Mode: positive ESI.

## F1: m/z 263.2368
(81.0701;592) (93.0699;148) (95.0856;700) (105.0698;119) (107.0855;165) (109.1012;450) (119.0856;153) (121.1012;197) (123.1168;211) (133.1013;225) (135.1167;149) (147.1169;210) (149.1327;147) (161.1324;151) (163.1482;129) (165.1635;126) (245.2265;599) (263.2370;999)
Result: The ion is C18H31O+. Estimated probability 1.00. Retention 311 s.
Peaks: 81.0701: C6H9+; 93.0699: C7H9+; 95.0856: C7H11+; 105.0698: C8H9+; 107.0855: C8H11+; 109.1012: C8H13+; 119.0856: C9H11+; 121.1012: C9H13+; 123.1168: C9H15+; 133.1013: C10H13+; 135.1167: C10H15+; 147.1169: C11H15+; 149.1327: C11H17+; 161.1324: C12H17+; 163.1482: C12H19+; 165.1635: C12H21+ (C6H10O lost); 245.2265: C18H29+ (H2O lost); 263.2370: C18H31O+ precursor

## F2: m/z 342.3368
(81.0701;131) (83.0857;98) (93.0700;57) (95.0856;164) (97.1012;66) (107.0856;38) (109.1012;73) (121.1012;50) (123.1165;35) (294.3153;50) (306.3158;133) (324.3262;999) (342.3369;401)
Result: C21H44NO2+; most likely C21H43NO2 as [M+H]+. No structure assigned. Estimated probability 0.97. Retention 313 s.
Peaks: 81.0701: C6H9+; 83.0857: C6H11+; 93.0700: C7H9+; 95.0856: C7H11+; 97.1012: C7H13+; 109.1012: C8H13+; 121.1012: C9H13+; 294.3153: C20H40N+ (CH4O2 lost); 306.3158: C21H40N+ (2 H2O lost); 324.3262: C21H42NO+ (H2O lost); 342.3369: C21H44NO2+ precursor

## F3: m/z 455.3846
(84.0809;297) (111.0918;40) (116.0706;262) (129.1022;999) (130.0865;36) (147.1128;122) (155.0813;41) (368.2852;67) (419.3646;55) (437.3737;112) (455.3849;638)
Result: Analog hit: Lys-C16:0 | CCCCCCCCCCCCCCCC(=O)NC(CCCCN)C(=O)O | [M+H]+ | delta +70.0419 | +C4H6O. Formula C26H50N2O4, [M+H]+. Treat the relationship as a lead only. Retention 293 s.
Peaks: 84.0809: C5H10N+; 129.1022: C6H13N2O+; 130.0865: C6H12NO2+; 147.1128: C6H15N2O2+; 419.3646: C26H47N2O2+ (2 H2O lost); 437.3737: C26H49N2O3+ (H2O lost); 455.3849: C26H51N2O4+ precursor

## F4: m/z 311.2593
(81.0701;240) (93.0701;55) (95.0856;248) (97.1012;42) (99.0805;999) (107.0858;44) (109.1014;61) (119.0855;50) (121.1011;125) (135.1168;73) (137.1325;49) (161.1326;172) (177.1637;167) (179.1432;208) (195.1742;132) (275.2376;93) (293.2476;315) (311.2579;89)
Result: The ion is C19H35O3+. Estimated probability 0.99. Retention 297 s.
Peaks: 81.0701: C6H9+; 93.0701: C7H9+; 95.0856: C7H11+; 97.1012: C7H13+; 99.0805: C6H11O+; 107.0858: C8H11+; 109.1014: C8H13+; 119.0855: C9H11+; 121.1011: C9H13+; 135.1168: C10H15+; 137.1325: C10H17+; 161.1326: C12H17+; 177.1637: C13H21+; 179.1432: C12H19O+; 195.1742: C13H23O+; 275.2376: C19H31O+ (2 H2O lost); 293.2476: C19H33O2+ (H2O lost); 311.2579: C19H35O3+ precursor

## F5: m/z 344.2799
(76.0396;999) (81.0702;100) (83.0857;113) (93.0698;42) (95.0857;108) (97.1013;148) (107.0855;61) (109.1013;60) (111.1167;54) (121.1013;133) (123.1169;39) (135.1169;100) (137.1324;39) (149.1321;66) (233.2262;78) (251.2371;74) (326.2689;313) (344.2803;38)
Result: The ion is C19H38NO4+. Class: Carboxylic acids and derivatives. Estimated probability 1.00. Retention 328 s.
Peaks: 76.0396: C2H6NO2+; 81.0702: C6H9+; 83.0857: C6H11+; 93.0698: C7H9+; 95.0857: C7H11+; 97.1013: C7H13+; 107.0855: C8H11+; 109.1013: C8H13+; 111.1167: C8H15+; 121.1013: C9H13+; 135.1169: C10H15+; 149.1321: C11H17+; 233.2262: C17H29+; 251.2371: C17H31O+ (C2H7NO3 lost); 326.2689: C19H36NO3+ (H2O lost); 344.2803: C19H38NO4+ precursor

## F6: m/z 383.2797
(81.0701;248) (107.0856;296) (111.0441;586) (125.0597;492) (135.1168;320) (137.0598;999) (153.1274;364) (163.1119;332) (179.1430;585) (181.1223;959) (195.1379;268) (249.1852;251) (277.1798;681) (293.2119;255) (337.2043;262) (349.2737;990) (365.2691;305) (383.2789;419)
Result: The ion is C22H39O5+. Estimated probability 0.95. Retention 313 s.
Peaks: 81.0701: C6H9+; 107.0856: C8H11+; 111.0441: C6H7O2+; 125.0597: C7H9O2+; 135.1168: C10H15+; 137.0598: C8H9O2+; 153.1274: C10H17O+; 163.1119: C11H15O+; 179.1430: C12H19O+; 181.1223: C11H17O2+; 195.1379: C12H19O2+; 249.1852: C16H25O2+; 293.2119: C18H29O3+ (C4H10O2 lost); 365.2691: C22H37O4+ (H2O lost); 383.2789: C22H39O5+ precursor

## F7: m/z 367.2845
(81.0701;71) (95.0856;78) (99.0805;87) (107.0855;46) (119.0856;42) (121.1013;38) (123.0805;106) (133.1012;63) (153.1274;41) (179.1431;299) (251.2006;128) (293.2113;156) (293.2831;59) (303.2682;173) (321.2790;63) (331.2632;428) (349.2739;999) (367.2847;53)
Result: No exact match. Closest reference: FA 18:2;O ([M+H]+ 297.2424), shifted by +70.0419 (+C4H6O). Ion C22H39O4+, neutral C22H38O4. The scaffold is a hypothesis. Retention 300 s.
Peaks: 81.0701: C6H9+; 95.0856: C7H11+; 99.0805: C6H11O+; 107.0855: C8H11+; 119.0856: C9H11+; 121.1013: C9H13+; 133.1012: C10H13+; 153.1274: C10H17O+; 179.1431: C12H19O+; 251.2006: C16H27O2+; 293.2113: C18H29O3+ (C4H10O lost); 303.2682: C21H35O+ (CH2O2 + H2O lost); 321.2790: C21H37O2+ (CH2O2 lost); 331.2632: C22H35O2+ (2 H2O lost); 349.2739: C22H37O3+ (H2O lost); 367.2847: C22H39O4+ precursor

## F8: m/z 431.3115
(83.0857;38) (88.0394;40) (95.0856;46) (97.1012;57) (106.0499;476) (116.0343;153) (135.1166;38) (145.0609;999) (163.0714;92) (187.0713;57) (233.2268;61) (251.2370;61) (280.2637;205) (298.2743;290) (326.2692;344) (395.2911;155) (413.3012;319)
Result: C22H43N2O6+; most likely C22H42N2O6 as [M+H]+. No structure assigned. Estimated probability 0.99. Retention 298 s.
Structure candidates for C22H42N2O6 [M+H]+, most likely first: N-3-hydroxy-13-methyl-hexadecanoyl glycyl-serine, CC(C)CCCCCCCCCCCC(O)CC(=O)NCC(=O)NC(CO)C(=O)O: 0.30; CCCCCCCCCCCCCCC(O)CC(=O)NCC(=O)NC(CO)C(=O)O (in silico): 0.03; CCCC(C)CCCCCCCCCC(O)CC(=O)NCC(=O)NC(CO)C(=O)O: 0.03; something else: 0.64
Peaks: 88.0394: C3H6NO2+; 95.0856: C7H11+; 97.1012: C7H13+; 106.0499: C3H8NO3+; 116.0343: C4H6NO3+; 145.0609: C5H9N2O3+; 163.0714: C5H11N2O4+; 187.0713: C7H11N2O4+; 233.2268: C17H29+; 251.2370: C17H31O+; 280.2637: C18H34NO+; 298.2743: C18H36NO2+; 326.2692: C19H36NO3+; 395.2911: C22H39N2O4+ (2 H2O lost); 413.3012: C22H41N2O5+ (H2O lost)

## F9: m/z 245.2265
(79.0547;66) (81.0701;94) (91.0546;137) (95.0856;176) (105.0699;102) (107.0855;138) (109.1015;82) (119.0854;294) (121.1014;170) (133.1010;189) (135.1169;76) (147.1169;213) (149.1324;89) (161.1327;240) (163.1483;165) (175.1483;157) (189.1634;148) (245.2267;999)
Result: The ion is C18H29+. Estimated probability 1.00. Retention 314 s.
Peaks: 79.0547: C6H7+; 81.0701: C6H9+; 91.0546: C7H7+; 95.0856: C7H11+; 105.0699: C8H9+; 107.0855: C8H11+; 109.1015: C8H13+; 119.0854: C9H11+; 121.1014: C9H13+; 133.1010: C10H13+; 135.1169: C10H15+; 147.1169: C11H15+ (C7H14 lost); 149.1324: C11H17+ (C7H12 lost); 161.1327: C12H17+ (C6H12 lost); 163.1483: C12H19+ (C6H10 lost); 175.1483: C13H19+ (C5H10 lost); 189.1634: C14H21+ (C4H8 lost); 245.2267: C18H29+ precursor

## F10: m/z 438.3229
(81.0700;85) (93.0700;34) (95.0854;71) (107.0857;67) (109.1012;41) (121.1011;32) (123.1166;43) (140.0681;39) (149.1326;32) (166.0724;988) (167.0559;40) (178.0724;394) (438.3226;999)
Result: C26H40N5O+; most likely C26H39N5O as [M+H]+. No structure assigned. Estimated probability 0.98. Retention 308 s.
Structure candidates for C26H39N5O [M+H]+, most likely first: C=C1CCC2C(C)(C)CCCC2(C)C1CCC(C)=CCn1c(=O)n(C)c2ncnc(N)c21: 0.14; CC(=CCn1c(=O)n(C)c2ncnc(N)c21)CCC1(C)C(C)CCC2(C)C(C)=CCCC21: 0.09; C=C1CCC2C(C)(C)CCCC2(C)C1CCC(C)=CCn1c[n+](C)c2ncnc(N[O-])c21: 0.04; something else: 0.73
Peaks: 81.0700: C6H9+; 95.0854: C7H11+; 107.0857: C8H11+; 109.1012: C8H13+; 123.1166: C9H15+; 166.0724: C6H8N5O+; 178.0724: C7H8N5O+; 438.3226: C26H40N5O+ precursor

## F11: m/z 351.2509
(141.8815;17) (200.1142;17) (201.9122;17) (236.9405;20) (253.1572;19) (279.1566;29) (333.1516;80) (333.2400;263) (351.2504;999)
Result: Lipid MG 16:1 (C19H36O4, [M+Na]+); chains and positions are not fixed. This ion alone may not settle the call. Estimated probability 0.91. Retention 298 s.
Peaks: 279.1566: C14H24NaO4+ (C5H12 lost); 333.2400: C19H34NaO3+ (H2O lost); 351.2504: C19H36NaO4+ precursor

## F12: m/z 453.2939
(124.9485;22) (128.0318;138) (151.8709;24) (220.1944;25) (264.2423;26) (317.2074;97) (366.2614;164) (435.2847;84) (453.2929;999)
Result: C22H42N2NaO6+; most likely C22H42N2O6 as [M+Na]+. No structure assigned. Estimated probability 0.94. Retention 299 s.
Structure candidates for C22H42N2O6 [M+Na]+, most likely first: N-3-hydroxy-13-methyl-hexadecanoyl glycyl-serine, CC(C)CCCCCCCCCCCC(O)CC(=O)NCC(=O)NC(CO)C(=O)O: 0.30; CCCCCCCCCCCCCCC(O)CC(=O)NCC(=O)NC(CO)C(=O)O (in silico): 0.05; something else: 0.65
Peaks: 128.0318: C3H7NNaO3+; 220.1944: C14H24N2+•; 317.2074: C15H29N2O5+; 366.2614: C19H37NNaO4+ (C3H5NO2 lost); 435.2847: C22H40N2NaO5+ (H2O lost); 453.2929: C22H42N2NaO6+ precursor

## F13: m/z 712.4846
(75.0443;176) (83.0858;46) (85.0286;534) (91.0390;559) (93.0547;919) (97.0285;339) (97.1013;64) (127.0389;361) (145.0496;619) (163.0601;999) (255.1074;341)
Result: C35H70NO13+; most likely C35H66O13 as [M+NH4]+. No structure assigned. Estimated probability 0.99. Retention 327 s.
Peaks: 75.0443: C3H7O2+; 83.0858: C6H11+; 85.0286: C4H5O2+; 91.0390: C3H7O3+; 93.0547: C3H9O3+; 97.0285: C5H5O2+; 97.1013: C7H13+; 127.0389: C6H7O3+; 145.0496: C6H9O4+; 163.0601: C6H11O5+; 255.1074: C9H19O8+

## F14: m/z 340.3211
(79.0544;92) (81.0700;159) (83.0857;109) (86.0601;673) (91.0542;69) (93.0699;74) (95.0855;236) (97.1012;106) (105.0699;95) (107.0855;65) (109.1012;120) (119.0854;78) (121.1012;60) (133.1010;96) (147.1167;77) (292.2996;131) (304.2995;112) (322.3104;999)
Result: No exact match. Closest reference: SPB 17:1;O2 ([M+H]+ 286.2741), shifted by +54.0470 (+C4H6). That gives C21H41NO2 ([M+H]+). The formula is firmer than the structure. Retention 306 s.
Peaks: 79.0544: C6H7+; 81.0700: C6H9+; 83.0857: C6H11+; 86.0601: C4H8NO+; 91.0542: C7H7+; 93.0699: C7H9+; 95.0855: C7H11+; 97.1012: C7H13+; 105.0699: C8H9+; 107.0855: C8H11+; 109.1012: C8H13+; 121.1012: C9H13+; 133.1010: C10H13+; 147.1167: C11H15+; 292.2996: C20H38N+ (CH4O2 lost); 304.2995: C21H38N+ (2 H2O lost); 322.3104: C21H40NO+ (H2O lost)

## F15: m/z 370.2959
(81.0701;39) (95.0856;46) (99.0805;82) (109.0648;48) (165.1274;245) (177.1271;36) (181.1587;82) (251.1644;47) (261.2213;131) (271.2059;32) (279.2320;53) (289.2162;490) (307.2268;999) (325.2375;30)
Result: The ion is C21H40NO4+. Estimated probability 0.99. Retention 291 s.
Peaks: 95.0856: C7H11+; 99.0805: C6H11O+; 109.0648: C7H9O+; 165.1274: C11H17O+; 181.1587: C12H21O+; 261.2213: C18H29O+; 279.2320: C18H31O2+ (C3H9NO2 lost); 289.2162: C19H29O2+ (C2H11NO2 lost); 307.2268: C19H31O3+ (C2H9NO lost)

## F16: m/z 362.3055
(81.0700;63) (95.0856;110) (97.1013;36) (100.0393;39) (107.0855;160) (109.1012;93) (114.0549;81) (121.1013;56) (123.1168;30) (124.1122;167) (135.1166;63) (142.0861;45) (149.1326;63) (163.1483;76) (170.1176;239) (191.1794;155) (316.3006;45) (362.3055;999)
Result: The ion is C23H40NO2+. Estimated probability 0.99. Retention 288 s.
Peaks: 81.0700: C6H9+; 95.0856: C7H11+; 97.1013: C7H13+; 100.0393: C4H6NO2+; 107.0855: C8H11+; 109.1012: C8H13+; 114.0549: C5H8NO2+; 121.1013: C9H13+; 123.1168: C9H15+; 124.1122: C8H14N+; 135.1166: C10H15+; 142.0861: C7H12NO2+; 149.1326: C11H17+; 163.1483: C12H19+; 170.1176: C9H16NO2+; 191.1794: C14H23+; 316.3006: C22H38N+ (CH2O2 lost); 362.3055: C23H40NO2+ precursor

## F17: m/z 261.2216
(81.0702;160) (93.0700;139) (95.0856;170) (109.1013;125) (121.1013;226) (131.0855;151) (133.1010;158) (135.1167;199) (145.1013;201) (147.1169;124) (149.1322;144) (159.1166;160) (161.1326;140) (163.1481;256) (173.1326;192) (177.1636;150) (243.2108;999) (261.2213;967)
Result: The ion is C18H29O+. Estimated probability 1.00. Retention 296 s.
Peaks: 81.0702: C6H9+; 93.0700: C7H9+; 95.0856: C7H11+; 109.1013: C8H13+; 121.1013: C9H13+; 131.0855: C10H11+; 133.1010: C10H13+; 135.1167: C10H15+; 145.1013: C11H13+; 147.1169: C11H15+; 149.1322: C11H17+; 159.1166: C12H15+; 161.1326: C12H17+; 163.1481: C12H19+ (C6H10O lost); 173.1326: C13H17+ (C5H12O lost); 177.1636: C13H21+ (C5H8O lost); 243.2108: C18H27+ (H2O lost); 261.2213: C18H29O+ precursor

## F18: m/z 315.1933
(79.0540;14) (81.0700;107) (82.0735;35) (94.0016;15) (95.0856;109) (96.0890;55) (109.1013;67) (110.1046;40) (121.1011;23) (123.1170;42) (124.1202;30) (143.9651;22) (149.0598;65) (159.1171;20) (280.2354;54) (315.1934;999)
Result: The ion is C18H28NaO3+. This ion alone may not settle the call. Estimated probability 0.97. Retention 297 s.
Peaks: 79.0540: C6H7+; 81.0700: C6H9+; 95.0856: C7H11+; 109.1013: C8H13+; 121.1011: C9H13+; 123.1170: C9H15+; 149.0598: C9H9O2+; 159.1171: C12H15+; 315.1934: C18H28NaO3+ precursor

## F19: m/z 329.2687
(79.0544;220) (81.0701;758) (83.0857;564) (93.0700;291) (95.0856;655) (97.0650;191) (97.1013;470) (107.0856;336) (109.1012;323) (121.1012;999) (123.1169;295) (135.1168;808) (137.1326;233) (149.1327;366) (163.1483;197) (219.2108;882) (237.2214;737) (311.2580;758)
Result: The ion is C19H37O4+. Estimated probability 1.00. Retention 287 s.
Peaks: 79.0544: C6H7+; 81.0701: C6H9+; 83.0857: C6H11+; 93.0700: C7H9+; 95.0856: C7H11+; 97.0650: C6H9O+; 97.1013: C7H13+; 107.0856: C8H11+; 109.1012: C8H13+; 121.1012: C9H13+; 123.1169: C9H15+; 135.1168: C10H15+; 137.1326: C10H17+; 149.1327: C11H17+; 163.1483: C12H19+; 219.2108: C16H27+; 237.2214: C16H29O+ (C3H8O3 lost); 311.2580: C19H35O3+ (H2O lost)

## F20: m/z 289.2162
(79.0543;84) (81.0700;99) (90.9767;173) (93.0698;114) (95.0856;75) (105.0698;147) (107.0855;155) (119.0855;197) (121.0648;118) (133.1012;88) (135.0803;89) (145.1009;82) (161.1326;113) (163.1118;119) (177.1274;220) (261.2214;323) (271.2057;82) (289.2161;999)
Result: The ion is C19H29O2+. Estimated probability 1.00. Retention 292 s.
Peaks: 79.0543: C6H7+; 81.0700: C6H9+; 93.0698: C7H9+; 95.0856: C7H11+; 105.0698: C8H9+; 107.0855: C8H11+; 119.0855: C9H11+; 121.0648: C8H9O+; 133.1012: C10H13+; 135.0803: C9H11O+; 145.1009: C11H13+; 161.1326: C12H17+; 163.1118: C11H15O+; 177.1274: C12H17O+; 261.2214: C18H29O+ (CO lost); 271.2057: C19H27O+ (H2O lost); 289.2161: C19H29O2+ precursor

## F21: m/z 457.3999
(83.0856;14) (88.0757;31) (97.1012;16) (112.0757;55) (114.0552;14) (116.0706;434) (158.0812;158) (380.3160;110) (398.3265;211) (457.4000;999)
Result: The ion is C26H53N2O4+. Estimated probability 0.99. Retention 290 s.
Peaks: 88.0757: C4H10NO+; 112.0757: C6H10NO+; 116.0706: C5H10NO2+; 158.0812: C7H12NO3+; 380.3160: C23H42NO3+ (C3H11NO lost); 398.3265: C23H44NO4+ (C3H9N lost); 457.4000: C26H53N2O4+ precursor

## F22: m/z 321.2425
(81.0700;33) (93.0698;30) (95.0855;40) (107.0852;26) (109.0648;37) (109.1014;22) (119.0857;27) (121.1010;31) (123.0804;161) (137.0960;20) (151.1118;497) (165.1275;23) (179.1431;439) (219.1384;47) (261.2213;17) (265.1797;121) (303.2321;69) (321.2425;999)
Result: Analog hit: FA 18:3;O | [M+H-H2O]+ | delta +44.0262 | +C2H4O. Ion formula C20H33O3+. The formula is firmer than the structure. Retention 303 s.
Peaks: 81.0700: C6H9+; 93.0698: C7H9+; 95.0855: C7H11+; 107.0852: C8H11+; 109.1014: C8H13+; 119.0857: C9H11+; 121.1010: C9H13+; 123.0804: C8H11O+; 137.0960: C9H13O+; 151.1118: C10H15O+; 165.1275: C11H17O+; 179.1431: C12H19O+; 219.1384: C14H19O2+; 261.2213: C18H29O+ (C2H4O2 lost); 265.1797: C16H25O3+ (C4H8 lost); 303.2321: C20H31O2+ (H2O lost); 321.2425: C20H33O3+ precursor

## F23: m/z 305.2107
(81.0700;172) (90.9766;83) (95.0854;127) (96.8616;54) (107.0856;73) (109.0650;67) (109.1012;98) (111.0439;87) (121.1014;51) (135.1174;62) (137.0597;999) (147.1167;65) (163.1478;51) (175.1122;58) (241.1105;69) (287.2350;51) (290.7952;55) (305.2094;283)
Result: The ion is C19H29O3+. Estimated probability 1.00. Retention 310 s.
Structure candidates for C19H28O3 [M+H]+, most likely first: CC12CCCC1C1CCC3CC(=O)C(O)=C(O)C3(C)C1CC2: 0.09; CC12CCC3C(CCC4C(=O)C(O)=CCC43C)C1CCC2O: 0.04; CC12CCCC1C1CCC3=C(O)C(=O)CC(O)C3(C)C1CC2: 0.03; something else: 0.84
Peaks: 81.0700: C6H9+; 95.0854: C7H11+; 107.0856: C8H11+; 109.0650: C7H9O+; 109.1012: C8H13+; 111.0439: C6H7O2+; 121.1014: C9H13+; 135.1174: C10H15+; 137.0597: C8H9O2+; 147.1167: C11H15+; 163.1478: C12H19+; 175.1122: C12H15O+; 305.2094: C19H29O3+ precursor

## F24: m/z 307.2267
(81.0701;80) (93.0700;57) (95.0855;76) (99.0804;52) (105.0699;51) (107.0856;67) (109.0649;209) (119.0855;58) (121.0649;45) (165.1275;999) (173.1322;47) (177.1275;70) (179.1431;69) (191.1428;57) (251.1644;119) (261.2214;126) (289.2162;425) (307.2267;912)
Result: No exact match. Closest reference: FA 18:3;O ([M+H-H2O]+ 277.2162), shifted by +30.0106 (+CH2O). Ion formula C19H31O3+. The formula is firmer than the structure. Retention 290 s.
Peaks: 81.0701: C6H9+; 93.0700: C7H9+; 95.0855: C7H11+; 105.0699: C8H9+; 107.0856: C8H11+; 109.0649: C7H9O+; 119.0855: C9H11+; 121.0649: C8H9O+; 165.1275: C11H17O+; 173.1322: C13H17+; 177.1275: C12H17O+; 179.1431: C12H19O+; 191.1428: C13H19O+; 251.1644: C15H23O3+ (C4H8 lost); 261.2214: C18H29O+ (CH2O2 lost); 289.2162: C19H29O2+ (H2O lost); 307.2267: C19H31O3+ precursor

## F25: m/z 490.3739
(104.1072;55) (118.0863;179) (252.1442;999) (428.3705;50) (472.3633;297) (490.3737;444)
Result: Best ion formula, uncertain: C26H52NO7+. Estimated probability 0.90. Retention 306 s.
Peaks: 104.1072: C5H14NO+; 118.0863: C5H12NO2+; 252.1442: C10H22NO6+; 472.3633: C26H50NO6+ (H2O lost); 490.3737: C26H52NO7+ precursor

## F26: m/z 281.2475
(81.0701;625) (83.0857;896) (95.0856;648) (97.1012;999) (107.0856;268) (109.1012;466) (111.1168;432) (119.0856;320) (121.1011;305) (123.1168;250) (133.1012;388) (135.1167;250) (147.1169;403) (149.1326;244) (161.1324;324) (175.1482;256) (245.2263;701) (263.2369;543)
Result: C18H33O2+; most likely C18H32O2 as [M+H]+. No structure assigned. Class: Fatty Acyls. Estimated probability 0.83. Retention 310 s.
Peaks: 81.0701: C6H9+; 83.0857: C6H11+; 95.0856: C7H11+; 97.1012: C7H13+; 107.0856: C8H11+; 109.1012: C8H13+; 111.1168: C8H15+; 119.0856: C9H11+; 121.1011: C9H13+; 123.1168: C9H15+; 133.1012: C10H13+; 135.1167: C10H15+; 147.1169: C11H15+; 149.1326: C11H17+; 245.2263: C18H29+ (2 H2O lost); 263.2369: C18H31O+ (H2O lost)

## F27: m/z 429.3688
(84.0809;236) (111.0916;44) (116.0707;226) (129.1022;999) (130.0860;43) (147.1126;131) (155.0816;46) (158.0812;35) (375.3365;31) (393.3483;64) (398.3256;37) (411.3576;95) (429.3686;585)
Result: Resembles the [M+H]+ spectrum of 3-hydroxytetradecanoyl lysine (CCCCCCCCCCCC(O)CC(=O)NC(CCCCN)C(=O)O, m/z 373.3061); the precursor differs by +C4H8. That gives C24H48N2O4 ([M+H]+). Reads as C4H8 more (longer chain). Treat the relationship as a lead only. Retention 287 s.
Peaks: 84.0809: C5H10N+; 111.0916: C6H11N2+; 129.1022: C6H13N2O+; 130.0860: C6H12NO2+; 147.1126: C6H15N2O2+; 155.0816: C7H11N2O2+; 375.3365: C24H43N2O+ (3 H2O lost); 393.3483: C24H45N2O2+ (2 H2O lost); 411.3576: C24H47N2O3+ (H2O lost); 429.3686: C24H49N2O4+ precursor

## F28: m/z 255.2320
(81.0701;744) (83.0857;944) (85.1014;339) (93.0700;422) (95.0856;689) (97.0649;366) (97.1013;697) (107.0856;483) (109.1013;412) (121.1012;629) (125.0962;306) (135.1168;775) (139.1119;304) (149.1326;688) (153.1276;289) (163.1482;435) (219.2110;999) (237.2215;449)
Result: The ion is C16H31O2+. Estimated probability 1.00. Retention 297 s.
Peaks: 81.0701: C6H9+; 83.0857: C6H11+; 85.1014: C6H13+; 93.0700: C7H9+; 95.0856: C7H11+; 97.0649: C6H9O+; 97.1013: C7H13+; 107.0856: C8H11+; 109.1013: C8H13+; 121.1012: C9H13+; 125.0962: C8H13O+; 135.1168: C10H15+; 139.1119: C9H15O+; 153.1276: C10H17O+; 219.2110: C16H27+ (2 H2O lost); 237.2215: C16H29O+ (H2O lost)

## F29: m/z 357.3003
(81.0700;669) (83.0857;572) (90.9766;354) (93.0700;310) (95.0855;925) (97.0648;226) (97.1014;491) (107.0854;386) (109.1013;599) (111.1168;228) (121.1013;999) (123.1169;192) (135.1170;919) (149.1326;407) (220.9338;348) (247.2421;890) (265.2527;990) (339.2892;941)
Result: [M+H]+ of MG 18:1, C21H40O4; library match, given at the level the spectrum supports. Double-bond position and branching are not determined. Retention 329 s.
Peaks: 81.0700: C6H9+; 83.0857: C6H11+; 93.0700: C7H9+; 95.0855: C7H11+; 97.0648: C6H9O+; 97.1014: C7H13+; 107.0854: C8H11+; 109.1013: C8H13+; 111.1168: C8H15+; 121.1013: C9H13+; 123.1169: C9H15+; 135.1170: C10H15+; 149.1326: C11H17+; 247.2421: C18H31+; 265.2527: C18H33O+ (C3H8O3 lost); 339.2892: C21H39O3+ (H2O lost)

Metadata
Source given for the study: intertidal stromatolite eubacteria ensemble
Acquired on: Q Exactive
Preparation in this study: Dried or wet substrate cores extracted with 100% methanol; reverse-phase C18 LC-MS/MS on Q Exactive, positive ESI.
This injection: setting: Lower of pool; core depth: top; method: C18 reverse phase, positive ESI, Q Exactive; time: day 2; extract: methanol (100%); material: stromatolite substrate core
Title: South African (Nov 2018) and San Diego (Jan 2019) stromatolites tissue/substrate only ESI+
